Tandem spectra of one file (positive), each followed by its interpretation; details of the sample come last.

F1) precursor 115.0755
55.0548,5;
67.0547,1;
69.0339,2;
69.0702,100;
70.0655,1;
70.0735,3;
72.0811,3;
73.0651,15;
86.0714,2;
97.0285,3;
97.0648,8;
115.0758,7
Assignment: Composition C6H11O2+; not identified further. Class: Lactones. Estimated probability 1.00. Eluted at 42 s.
Peaks: m/z 55.0548 C4H7+ | m/z 69.0702 C5H9+ | m/z 73.0651 C4H9O+ | m/z 97.0648 C6H9O+ | m/z 115.0758 C6H11O2+ (precursor)

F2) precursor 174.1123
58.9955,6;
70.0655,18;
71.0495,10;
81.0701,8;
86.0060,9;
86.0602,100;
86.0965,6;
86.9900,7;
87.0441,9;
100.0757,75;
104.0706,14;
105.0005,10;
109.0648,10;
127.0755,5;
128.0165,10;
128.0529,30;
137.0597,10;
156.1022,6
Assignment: C8H16NO3+; most likely C8H15NO3 as [M+H]+. No structure assigned. Estimated probability 0.92. Eluted at 42 s.
Peaks: m/z 70.0655 C4H8N+ | m/z 71.0495 C4H7O+ | m/z 81.0701 C6H9+ | m/z 86.0602 C4H8NO+ | m/z 86.0965 C5H12N+ | m/z 87.0441 C4H7O2+ | m/z 100.0757 C5H10NO+ | m/z 104.0706 C4H10NO2+ | m/z 109.0648 C7H9O+ | m/z 127.0755 C7H11O2+ | m/z 156.1022 C8H14NO2+

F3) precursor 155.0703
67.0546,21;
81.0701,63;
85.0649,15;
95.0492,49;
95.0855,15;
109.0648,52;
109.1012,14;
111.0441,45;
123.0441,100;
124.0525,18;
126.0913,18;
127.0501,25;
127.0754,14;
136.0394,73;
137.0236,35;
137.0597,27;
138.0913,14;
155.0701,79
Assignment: C8H11O3+; most likely C8H10O3 as [M+H]+. No structure assigned. Estimated probability 0.95. Eluted at 43 s.
Peaks: m/z 67.0546 C5H7+ | m/z 81.0701 C6H9+ | m/z 85.0649 C5H9O+ | m/z 95.0492 C6H7O+ | m/z 109.0648 C7H9O+ | m/z 111.0441 C6H7O2+ | m/z 123.0441 C7H7O2+ | m/z 124.0525 C7H8O2+• | m/z 127.0754 C7H11O2+ | m/z 137.0597 C8H9O2+ | m/z 155.0701 C8H11O3+ (precursor)

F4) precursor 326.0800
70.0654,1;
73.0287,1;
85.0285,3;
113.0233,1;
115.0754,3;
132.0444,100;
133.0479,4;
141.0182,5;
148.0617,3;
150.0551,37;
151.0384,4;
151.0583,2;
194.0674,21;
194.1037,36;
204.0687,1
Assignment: No annotation. Eluted at 44 s.

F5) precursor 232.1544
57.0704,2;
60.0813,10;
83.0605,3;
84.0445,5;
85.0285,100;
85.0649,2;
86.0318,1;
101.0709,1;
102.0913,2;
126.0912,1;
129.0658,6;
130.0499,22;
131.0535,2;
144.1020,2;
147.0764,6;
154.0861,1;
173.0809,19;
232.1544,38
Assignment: CAR 4:0, C11H21NO4, [M+H]+; acylcarnitine by its class-specific fragments. Eluted at 45 s.
Peaks: m/z 60.0813 C3H10N+ | m/z 84.0445 C4H6NO+ | m/z 85.0285 C4H5O2+ | m/z 130.0499 C5H8NO3+ | m/z 173.0809 C8H13O4+ | m/z 232.1544 C11H22NO4+ (precursor)

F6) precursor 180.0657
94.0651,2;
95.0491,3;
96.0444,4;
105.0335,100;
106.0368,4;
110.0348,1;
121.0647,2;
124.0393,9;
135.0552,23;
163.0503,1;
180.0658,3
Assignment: Composition C9H10NO3+; not identified further. Class: Benzene and substituted derivatives. Estimated probability 1.00. Eluted at 46 s.
Peaks: m/z 105.0335 C7H5O+ | m/z 124.0393 C6H6NO2+ | m/z 180.0658 C9H10NO3+ (precursor)

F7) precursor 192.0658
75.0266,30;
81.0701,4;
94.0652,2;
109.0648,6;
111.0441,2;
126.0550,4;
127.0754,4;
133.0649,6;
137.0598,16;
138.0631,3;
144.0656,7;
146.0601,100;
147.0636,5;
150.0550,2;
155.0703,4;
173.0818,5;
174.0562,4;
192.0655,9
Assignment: Ion formula probably C10H10NO3+. Estimated probability 0.83. Eluted at 47 s.
Peaks: m/z 109.0648 C7H9O+ | m/z 133.0649 C9H9O+ | m/z 137.0598 C8H9O2+ | m/z 146.0601 C9H8NO+ | m/z 192.0655 C10H10NO3+ (precursor)

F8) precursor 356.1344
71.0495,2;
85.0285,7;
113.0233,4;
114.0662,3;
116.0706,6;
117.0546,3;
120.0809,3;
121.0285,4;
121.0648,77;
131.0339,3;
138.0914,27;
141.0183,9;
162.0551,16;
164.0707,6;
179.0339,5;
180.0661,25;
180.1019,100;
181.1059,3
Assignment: C16H22NO8+; most likely C16H21NO8 as [M+H]+. No structure assigned. Class: Organooxygen compounds. Estimated probability 0.97. Eluted at 48 s.
Possible structures for C16H21NO8 [M+H]+ (probability): CC(=O)NCCc1ccc(OC2OC(C(=O)O)C(O)C(O)C2O)cc1 (in silico), p=0.21 | none of these, p=0.79
Peaks: m/z 85.0285 C4H5O2+ | m/z 116.0706 C5H10NO2+ | m/z 121.0648 C8H9O+ | m/z 138.0914 C8H12NO+ | m/z 141.0183 C6H5O4+ | m/z 162.0551 C9H8NO2+ | m/z 164.0707 C9H10NO2+ | m/z 179.0339 C9H7O4+ | m/z 180.0661 C9H10NO3+ | m/z 180.1019 C10H14NO2+

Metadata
Organism or sample type: Homo sapiens
Mass spectrometer: Q Exactive
Extract: methanol
Clinical group: healthy
Method: C18 positive ESI, Q Exactive
Material: urine
Dataset: Amerindians UrbanizationGradient
Repository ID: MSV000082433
